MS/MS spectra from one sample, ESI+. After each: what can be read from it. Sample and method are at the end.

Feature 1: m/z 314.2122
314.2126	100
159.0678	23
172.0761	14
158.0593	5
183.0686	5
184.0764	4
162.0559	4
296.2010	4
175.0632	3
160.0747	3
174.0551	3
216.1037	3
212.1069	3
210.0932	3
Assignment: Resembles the [M+H]+ spectrum of a known compound (CCCCCC=CCc1c(C)c(O)c2ccccc2[n+]1[O-], m/z 286.1802); the precursor differs by +C2H4. Likely C20H27NO2, observed as [M+H]+. Treat the relationship as a lead only. Observed at 8.0 min.
Peak assignments: 314.2126 C20H28NO2+ (precursor) | 296.2010 C20H26NO+ | 212.1069 C14H14NO+ | 184.0764 C12H10NO+ | 183.0686 C12H9NO+• | 175.0632 C10H9NO2+• | 174.0551 C10H8NO2+ | 172.0761 C11H10NO+ | 162.0559 C9H8NO2+ | 159.0678 C10H9NO+• | 158.0593 C10H8NO+

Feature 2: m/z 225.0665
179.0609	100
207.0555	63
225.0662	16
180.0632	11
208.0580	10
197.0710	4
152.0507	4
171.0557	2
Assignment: phenazine-1-carboxylic acid, C13H8N2O2, [M+H]+, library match (level 2). SMILES O=C(O)c1cccc2nc3ccccc3nc12. Observed at 6.0 min.
Peak assignments: 225.0662 C13H9N2O2+ (precursor) | 207.0555 C13H7N2O+ | 197.0710 C12H9N2O+ | 179.0609 C12H7N2+ | 171.0557 C10H7N2O+

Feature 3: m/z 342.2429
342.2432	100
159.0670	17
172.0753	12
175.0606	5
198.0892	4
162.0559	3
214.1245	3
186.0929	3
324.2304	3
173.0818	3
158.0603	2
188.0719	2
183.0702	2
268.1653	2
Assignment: C22H32NO2+; most likely C22H31NO2 as [M+H]+. No structure assigned. Confidence 0.96. Observed at 8.7 min.
Peak assignments: 342.2432 C22H32NO2+ (precursor) | 324.2304 C22H30NO+ | 188.0719 C11H10NO2+ | 172.0753 C11H10NO+ | 162.0559 C9H8NO2+ | 159.0670 C10H9NO+• | 158.0603 C10H8NO+

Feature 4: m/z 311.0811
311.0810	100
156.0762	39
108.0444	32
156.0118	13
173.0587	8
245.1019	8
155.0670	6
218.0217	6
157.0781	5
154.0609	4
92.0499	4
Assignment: [M+H]+ of C12H14N4O4S: Sulfadimethoxine, COc1cc(NS(=O)(=O)c2ccc(N)cc2)nc(OC)n1, or an isomer much like it. Class: Benzene and substituted derivatives. Confidence 0.98. Observed at 5.4 min.
Structure candidates for C12H14N4O4S [M+H]+, most likely first: 47% Sulfadimethoxine, COc1cc(NS(=O)(=O)c2ccc(N)cc2)nc(OC)n1 | 9% sulphamoprine, COc1cc(OC)nc(NS(=O)(=O)c2ccc(N)cc2)n1 | 5% Sulfadoxine, COc1ncnc(NS(=O)(=O)c2ccc(N)cc2)c1OC | 39% something else
Peak assignments: 311.0810 C12H15N4O4S+ (precursor) | 173.0587 C9H7N3O+• | 156.0762 C6H10N3O2+ | 156.0118 C6H6NO2S+ | 154.0609 C6H8N3O2+ | 108.0444 C6H6NO+ | 92.0499 C6H6N+

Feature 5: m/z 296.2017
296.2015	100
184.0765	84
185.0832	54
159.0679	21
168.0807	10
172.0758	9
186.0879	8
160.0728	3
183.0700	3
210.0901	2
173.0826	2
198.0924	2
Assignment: Formula only (level 4): ion C20H26NO+; adduct uncertain. Observed at 7.9 min.
Peak assignments: 296.2015 C20H26NO+ (precursor) | 185.0832 C12H11NO+• | 184.0765 C12H10NO+ | 172.0758 C11H10NO+ | 168.0807 C12H10N+ | 159.0679 C10H9NO+•

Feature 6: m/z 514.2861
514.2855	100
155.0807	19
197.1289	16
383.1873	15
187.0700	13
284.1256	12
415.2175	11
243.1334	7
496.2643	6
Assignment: Unassigned. Observed at 4.3 min.

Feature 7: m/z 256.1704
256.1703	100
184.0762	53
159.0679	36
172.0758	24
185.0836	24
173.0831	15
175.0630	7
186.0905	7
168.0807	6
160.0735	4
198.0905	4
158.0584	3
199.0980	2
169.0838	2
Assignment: The ion is best explained as C17H22NO+. Observed at 7.1 min.
Peak assignments: 256.1703 C17H22NO+ (precursor) | 198.0905 C13H12NO+ | 186.0905 C12H12NO+ | 185.0836 C12H11NO+• | 184.0762 C12H10NO+ | 173.0831 C11H11NO+• | 172.0758 C11H10NO+ | 168.0807 C12H10N+ | 159.0679 C10H9NO+•

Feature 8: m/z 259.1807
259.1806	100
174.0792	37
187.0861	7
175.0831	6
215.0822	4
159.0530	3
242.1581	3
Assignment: C16H23N2O+; most likely C16H22N2O as [M+H]+. No structure assigned. Confidence 0.96. Observed at 5.7 min.
Structure candidates for C16H22N2O [M+H]+, most likely first: 11% 3-amino-2-heptyl-1H-quinolin-4-one, CCCCCCCc1[nH]c2ccccc2c(=O)c1N | 89% something else
Peak assignments: 259.1806 C16H23N2O+ (precursor) | 187.0861 C11H11N2O+ | 174.0792 C10H10N2O+•

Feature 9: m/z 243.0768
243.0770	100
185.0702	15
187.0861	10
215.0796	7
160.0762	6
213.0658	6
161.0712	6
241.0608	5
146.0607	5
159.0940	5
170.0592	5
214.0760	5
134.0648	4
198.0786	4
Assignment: C13H11N2O3+; most likely C13H10N2O3 as [M+H]+. No structure assigned. Confidence 0.91. Observed at 5.9 min.
Structure candidates for C13H10N2O3 [M+H]+, most likely first: 14% Cc1cc2c(cc1C)Nc1c(c(=O)c(=O)c1=O)N2 | 9% CN1C(=O)Cc2cc(N3C(=O)C=CC3=O)ccc21 (in silico) | 77% something else
Peak assignments: 243.0770 C13H11N2O3+ (precursor) | 213.0658 C12H9N2O2+ | 198.0786 C12H10N2O+• | 187.0861 C11H11N2O+ | 185.0702 C11H9N2O+ | 170.0592 C11H8NO+ | 161.0712 C9H9N2O+ | 160.0762 C10H10NO+ | 146.0607 C9H8NO+

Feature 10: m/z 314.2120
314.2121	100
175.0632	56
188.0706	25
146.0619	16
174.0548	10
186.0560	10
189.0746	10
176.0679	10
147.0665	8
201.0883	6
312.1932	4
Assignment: C20H28NO2+; most likely C20H27NO2 as [M+H]+. No structure assigned. Confidence 0.96. Observed at 9.6 min.
Structure candidates for C20H27NO2 [M+H]+, most likely first: 22% 1-hydroxy-2-[(Z)-undec-4-enyl]quinolin-4-one, CCCCCCC=CCCCc1cc(=O)c2ccccc2n1O | 3% CCCCCCC=CCCCc1[nH]c2ccccc2c(=O)c1O (in silico) | 75% something else
Peak assignments: 314.2121 C20H28NO2+ (precursor) | 188.0706 C11H10NO2+ | 186.0560 C11H8NO2+ | 175.0632 C10H9NO2+• | 174.0548 C10H8NO2+

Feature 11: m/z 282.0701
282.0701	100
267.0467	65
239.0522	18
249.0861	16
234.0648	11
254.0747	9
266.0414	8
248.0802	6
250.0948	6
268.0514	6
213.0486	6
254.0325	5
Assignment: C15H12N3OS+; most likely C15H11N3OS as [M+H]+. No structure assigned. Confidence 0.92. Observed at 4.3 min.
Peak assignments: 282.0701 C15H12N3OS+ (precursor) | 267.0467 C14H9N3OS+• | 254.0747 C14H12N3S+ | 213.0486 C12H9N2S+

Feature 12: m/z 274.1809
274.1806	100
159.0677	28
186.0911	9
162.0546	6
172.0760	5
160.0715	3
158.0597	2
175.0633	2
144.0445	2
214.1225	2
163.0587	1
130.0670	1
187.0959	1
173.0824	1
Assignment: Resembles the [M+H]+ spectrum of 2-Nonylquinolin-4(1h)-One (CCCCCCCCCc1cc(=O)c2ccccc2[nH]1, m/z 272.2009); the precursor differs by +O -CH2. Formula C17H23NO2, [M+H]+. The formula is firmer than the structure. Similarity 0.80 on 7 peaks. Observed at 7.2 min.
Peak assignments: 274.1806 C17H24NO2+ (precursor) | 214.1225 C14H16NO+ | 186.0911 C12H12NO+ | 172.0760 C11H10NO+ | 162.0546 C9H8NO2+ | 159.0677 C10H9NO+• | 158.0597 C10H8NO+

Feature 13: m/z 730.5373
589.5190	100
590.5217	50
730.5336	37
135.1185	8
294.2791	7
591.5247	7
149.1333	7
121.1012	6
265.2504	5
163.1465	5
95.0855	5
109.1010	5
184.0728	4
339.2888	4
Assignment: Lipid: PE 35:2 (C40H76NO8P, [M+H]+). Observed at 11.8 min.
Peak assignments: 730.5336 C40H77NO8P+ (precursor) | 589.5190 C38H69O4+ | 294.2791 C19H36NO+ | 149.1333 C11H17+ | 121.1012 C9H13+ | 109.1010 C8H13+ | 95.0855 C7H11+

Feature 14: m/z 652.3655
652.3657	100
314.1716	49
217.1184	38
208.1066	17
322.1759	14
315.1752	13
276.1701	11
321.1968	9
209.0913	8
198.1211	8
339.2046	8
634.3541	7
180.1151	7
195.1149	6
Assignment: C30H50N7O9+; most likely C30H49N7O9 as [M+H]+. No structure assigned. Class: Polypeptides. Confidence 0.95. Observed at 4.1 min.
Structure candidates for C30H49N7O9 [M+H]+, most likely first: 16% CC(C)CC(NC(=O)C1CCCN1C(=O)C(N)CCC(N)=O)C(=O)N1CCCC1C(=O)N1CCCC1C(=O)NC(C(=O)O)C(C)O (in silico) | 84% something else
Peak assignments: 652.3657 C30H50N7O9+ (precursor) | 634.3541 C30H48N7O8+ | 321.1968 C21H25N2O+ | 276.1701 C15H22N3O2+ | 217.1184 C9H17N2O4+ | 209.0913 C10H13N2O3+ | 180.1151 C11H16O2+•

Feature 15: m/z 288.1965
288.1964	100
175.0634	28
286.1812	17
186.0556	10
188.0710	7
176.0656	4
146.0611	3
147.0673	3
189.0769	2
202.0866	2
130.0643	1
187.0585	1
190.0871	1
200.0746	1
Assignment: The ion is C18H26NO2+. Class: Quinolines and derivatives. Confidence 1.00. Observed at 8.7 min.
Peak assignments: 288.1964 C18H26NO2+ (precursor) | 202.0866 C12H12NO2+ | 188.0710 C11H10NO2+ | 175.0634 C10H9NO2+• | 146.0611 C9H8NO+ | 130.0643 C9H8N+

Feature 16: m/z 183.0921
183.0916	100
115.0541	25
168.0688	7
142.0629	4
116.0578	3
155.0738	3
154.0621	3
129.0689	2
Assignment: Best structure, with high confidence: Harman, Cc1nccc2c1[nH]c1ccccc12 (C12H10N2, [M+H]+). Confidence 0.91. Observed at 4.5 min.
Structure candidates for C12H10N2 [M+H]+, most likely first: 91% Harman, Cc1nccc2c1[nH]c1ccccc12 | 9% something else
Peak assignments: 183.0916 C12H11N2+ (precursor) | 168.0688 C11H8N2+• | 155.0738 C11H9N+• | 115.0541 C9H7+

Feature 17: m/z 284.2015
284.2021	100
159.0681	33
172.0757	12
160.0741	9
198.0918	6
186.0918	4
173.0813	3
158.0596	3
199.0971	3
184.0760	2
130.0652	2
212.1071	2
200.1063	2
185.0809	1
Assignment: The ion is C19H26NO+. Class: Quinolines and derivatives. Confidence 0.99. Observed at 7.6 min.
Peak assignments: 284.2021 C19H26NO+ (precursor) | 212.1071 C14H14NO+ | 200.1063 C13H14NO+ | 198.0918 C13H12NO+ | 186.0918 C12H12NO+ | 184.0760 C12H10NO+ | 172.0757 C11H10NO+ | 159.0681 C10H9NO+• | 158.0596 C10H8NO+ | 130.0652 C9H8N+

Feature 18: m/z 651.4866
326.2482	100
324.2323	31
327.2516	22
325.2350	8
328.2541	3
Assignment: The ion is C44H63N2O2+. Confidence 0.97. Observed at 8.7 min.
Peak assignments: 326.2482 C22H32NO+ | 324.2323 C22H30NO+

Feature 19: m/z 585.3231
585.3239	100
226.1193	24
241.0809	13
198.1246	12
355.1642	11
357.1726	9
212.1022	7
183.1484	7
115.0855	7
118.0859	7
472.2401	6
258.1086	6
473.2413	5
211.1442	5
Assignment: C26H45N6O9+; most likely C26H44N6O9 as [M+H]+. No structure assigned. Confidence 0.94. Observed at 4.2 min.
Structure candidates for C26H44N6O9 [M+H]+, most likely first: 11% CC(C)CC(N)C(=O)N1CCCC1C(=O)NC(CCC(N)=O)C(=O)NC(CCC(=O)O)C(=O)NC(C(=O)O)C(C)C (in silico) | 6% CCC(C)C(N)C(=O)N1CCCC1C(=O)NC(CCC(N)=O)C(=O)NC(CCC(=O)O)C(=O)NC(C(=O)O)C(C)C (in silico) | 83% something else
Peak assignments: 585.3239 C26H45N6O9+ (precursor) | 473.2413 C24H33N4O6+ | 472.2401 C20H34N5O8+ | 357.1726 C10H25N6O8+ | 355.1642 C17H25NO7+• | 258.1086 C10H16N3O5+ | 226.1193 C10H16N3O3+ | 212.1022 C9H14N3O3+ | 211.1442 C11H19N2O2+ | 198.1246 C9H16N3O2+ | 183.1484 C10H19N2O+ | 118.0859 C5H12NO2+

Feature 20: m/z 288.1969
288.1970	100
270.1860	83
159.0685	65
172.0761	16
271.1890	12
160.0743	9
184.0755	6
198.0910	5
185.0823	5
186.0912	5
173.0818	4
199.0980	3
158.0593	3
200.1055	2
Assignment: The ion is C18H26NO2+. Class: Quinolines and derivatives. Confidence 1.00. Observed at 6.5 min.
Peak assignments: 288.1970 C18H26NO2+ (precursor) | 270.1860 C18H24NO+ | 186.0912 C12H12NO+ | 172.0761 C11H10NO+ | 159.0685 C10H9NO+•

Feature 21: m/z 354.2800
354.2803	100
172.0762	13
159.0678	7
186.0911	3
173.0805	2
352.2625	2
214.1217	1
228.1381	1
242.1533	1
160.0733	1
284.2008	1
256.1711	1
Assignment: The ion is C24H36NO+. Confidence 0.99. Observed at 9.6 min.
Peak assignments: 354.2803 C24H36NO+ (precursor) | 284.2008 C19H26NO+ | 242.1533 C16H20NO+ | 228.1381 C15H18NO+ | 214.1217 C14H16NO+ | 186.0911 C12H12NO+ | 172.0762 C11H10NO+ | 159.0678 C10H9NO+•

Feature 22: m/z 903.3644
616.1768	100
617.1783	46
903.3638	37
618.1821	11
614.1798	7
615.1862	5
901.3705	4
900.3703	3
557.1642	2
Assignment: Not annotated. Observed at 7.6 min.

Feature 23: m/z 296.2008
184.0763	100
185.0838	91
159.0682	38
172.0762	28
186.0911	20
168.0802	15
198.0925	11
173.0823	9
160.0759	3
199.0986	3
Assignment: The ion is best explained as C20H26NO+. Observed at 8.5 min.
Peak assignments: 198.0925 C13H12NO+ | 186.0911 C12H12NO+ | 185.0838 C12H11NO+• | 184.0763 C12H10NO+ | 172.0762 C11H10NO+ | 168.0802 C12H10N+ | 159.0682 C10H9NO+•

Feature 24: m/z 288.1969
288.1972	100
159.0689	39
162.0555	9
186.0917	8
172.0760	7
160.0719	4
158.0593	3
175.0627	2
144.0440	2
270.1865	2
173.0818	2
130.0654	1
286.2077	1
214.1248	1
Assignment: Level 3: related to the [M+H]+ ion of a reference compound, CCCCCCCCCc1c(C)c(O)c2ccccc2[n+]1[O-], with -CH2 (-14.0157 Da). Formula C18H25NO2, [M+H]+. Probably one CH2 fewer (demethylated form or lower homolog); the site is not known. The link is tentative. Observed at 7.7 min.
Peak assignments: 288.1972 C18H26NO2+ (precursor) | 270.1865 C18H24NO+ | 186.0917 C12H12NO+ | 172.0760 C11H10NO+ | 162.0555 C9H8NO2+ | 159.0689 C10H9NO+• | 158.0593 C10H8NO+ | 144.0440 C9H6NO+ | 130.0654 C9H8N+

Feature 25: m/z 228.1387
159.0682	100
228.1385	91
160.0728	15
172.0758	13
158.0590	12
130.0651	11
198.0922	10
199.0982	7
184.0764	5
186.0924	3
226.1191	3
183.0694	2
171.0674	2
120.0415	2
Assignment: C15H18NO+; most likely C15H17NO as [M+H]+. No structure assigned. Confidence 0.97. Observed at 5.9 min.
Structure candidates for C15H17NO [M+H]+, most likely first: 18% 2-[(E)-3-methylpent-2-enyl]-1H-quinolin-4-one, CCC(C)=CCc1cc(=O)c2ccccc2[nH]1 | 7% CCCC=CCc1cc(=O)c2ccccc2[nH]1 (in silico) | 75% something else
Peak assignments: 228.1385 C15H18NO+ (precursor) | 198.0922 C13H12NO+ | 184.0764 C12H10NO+ | 172.0758 C11H10NO+ | 159.0682 C10H9NO+• | 130.0651 C9H8N+

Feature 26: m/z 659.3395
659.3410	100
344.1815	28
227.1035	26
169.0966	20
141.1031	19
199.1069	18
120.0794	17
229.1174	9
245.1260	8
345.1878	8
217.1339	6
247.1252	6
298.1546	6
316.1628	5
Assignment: The ion is C32H47N6O9+. Class: Carboxylic acids and derivatives. Confidence 1.00. Observed at 4.8 min.
Peak assignments: 659.3410 C32H47N6O9+ (precursor) | 344.1815 C15H26N3O6+ | 316.1628 C12H22N5O5+ | 298.1546 C17H20N3O2+ | 217.1339 C13H17N2O+ | 199.1069 C9H15N2O3+ | 169.0966 C8H13N2O2+ | 141.1031 C7H13N2O+

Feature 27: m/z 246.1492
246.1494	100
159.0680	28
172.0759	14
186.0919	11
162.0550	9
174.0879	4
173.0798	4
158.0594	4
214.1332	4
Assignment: C15H20NO2+; most likely C15H19NO2 as [M+H]+. No structure assigned. Confidence 0.96. Observed at 6.3 min.
Structure candidates for C15H19NO2 [M+H]+, most likely first: 15% 2-hexyl-1-hydroxyquinolin-4-one, CCCCCCc1cc(=O)c2ccccc2n1O | 85% something else
Peak assignments: 246.1494 C15H20NO2+ (precursor) | 186.0919 C12H12NO+ | 172.0759 C11H10NO+ | 162.0550 C9H8NO2+ | 159.0680 C10H9NO+• | 158.0594 C10H8NO+

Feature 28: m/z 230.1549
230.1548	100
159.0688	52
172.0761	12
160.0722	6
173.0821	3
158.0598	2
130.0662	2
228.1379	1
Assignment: C15H20NO+; most likely C15H19NO as [M+H]+. No structure assigned. Confidence 0.99. Observed at 6.2 min.
Structure candidates for C15H19NO [M+H]+, most likely first: 19% 2-hexyl-1H-quinolin-4-one, CCCCCCc1cc(=O)c2ccccc2[nH]1 (in silico) | 7% 2-(2,3-dimethylbutyl)quinoline-4-one, CC(C)C(C)Cc1cc(=O)c2ccccc2[nH]1 | 74% something else
Peak assignments: 230.1548 C15H20NO+ (precursor) | 172.0761 C11H10NO+ | 159.0688 C10H9NO+• | 158.0598 C10H8NO+

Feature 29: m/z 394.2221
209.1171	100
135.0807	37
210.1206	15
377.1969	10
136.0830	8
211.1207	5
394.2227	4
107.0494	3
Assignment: C21H28O6, seen as [M+NH4]+. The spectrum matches Bisphenol A bis(2,3-dihydroxypropyl) ether, CC(C)(c1ccc(OCC(O)CO)cc1)c1ccc(OCC(O)CO)cc1 (MSI level 2). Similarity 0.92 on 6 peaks. Observed at 5.7 min.
Peak assignments: 394.2227 C21H32NO6+ (precursor) | 377.1969 C21H29O6+ | 209.1171 C12H17O3+ | 135.0807 C9H11O+ | 107.0494 C7H7O+

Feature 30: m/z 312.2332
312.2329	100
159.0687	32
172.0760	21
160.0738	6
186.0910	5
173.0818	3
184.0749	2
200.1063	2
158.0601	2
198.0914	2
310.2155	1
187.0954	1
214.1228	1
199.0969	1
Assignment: The ion is C21H30NO+. Confidence 1.00. Observed at 8.4 min.
Peak assignments: 312.2329 C21H30NO+ (precursor) | 200.1063 C13H14NO+ | 198.0914 C13H12NO+ | 186.0910 C12H12NO+ | 184.0749 C12H10NO+ | 172.0760 C11H10NO+ | 159.0687 C10H9NO+• | 158.0601 C10H8NO+

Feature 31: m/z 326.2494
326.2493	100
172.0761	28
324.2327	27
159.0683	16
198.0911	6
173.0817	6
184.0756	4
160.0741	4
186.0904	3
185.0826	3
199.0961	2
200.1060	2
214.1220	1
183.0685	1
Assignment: C22H32NO+; most likely C22H31NO as [M+H]+. No structure assigned. Class: Quinolines and derivatives. Confidence 0.96. Observed at 8.7 min.
Structure candidates for C22H31NO [M+H]+, most likely first: 30% 2-[(E)-tridec-4-enyl]-1H-quinolin-4-one, CCCCCCCCC=CCCCc1cc(=O)c2ccccc2[nH]1 | 70% something else
Peak assignments: 326.2493 C22H32NO+ (precursor) | 200.1060 C13H14NO+ | 198.0911 C13H12NO+ | 186.0904 C12H12NO+ | 185.0826 C12H11NO+• | 184.0756 C12H10NO+ | 172.0761 C11H10NO+ | 159.0683 C10H9NO+•

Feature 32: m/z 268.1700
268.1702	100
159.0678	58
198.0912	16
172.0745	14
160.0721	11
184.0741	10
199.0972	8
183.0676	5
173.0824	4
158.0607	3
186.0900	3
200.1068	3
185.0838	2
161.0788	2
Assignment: C18H22NO+; most likely C18H21NO as [M+H]+. No structure assigned. Confidence 0.94. Observed at 6.6 min.
Structure candidates for C18H21NO [M+H]+, most likely first: 30% 2-nona-3,6-dienyl-1H-quinolin-4-one, CCC=CCC=CCCc1cc(=O)c2ccccc2[nH]1 | 70% something else
Peak assignments: 268.1702 C18H22NO+ (precursor) | 200.1068 C13H14NO+ | 198.0912 C13H12NO+ | 159.0678 C10H9NO+• | 158.0607 C10H8NO+

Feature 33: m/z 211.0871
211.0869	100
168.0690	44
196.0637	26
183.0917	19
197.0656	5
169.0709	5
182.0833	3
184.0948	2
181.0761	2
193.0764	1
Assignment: Putatively Pyocyanin (C13H10N2O, [M+H]+): Cn1c2cccc(=O)c-2nc2ccccc21. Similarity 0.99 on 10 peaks. Observed at 3.6 min.
Peak assignments: 211.0869 C13H11N2O+ (precursor) | 196.0637 C12H8N2O+• | 193.0764 C13H9N2+ | 183.0917 C12H11N2+ | 181.0761 C12H9N2+ | 168.0690 C11H8N2+•

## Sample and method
Source: Pseudomonas aeruginosa
Instrument: maXis 4G
Sample: material: microbial isolate extract
Data set: Subset of metabolome from diseased human lung for protocol example
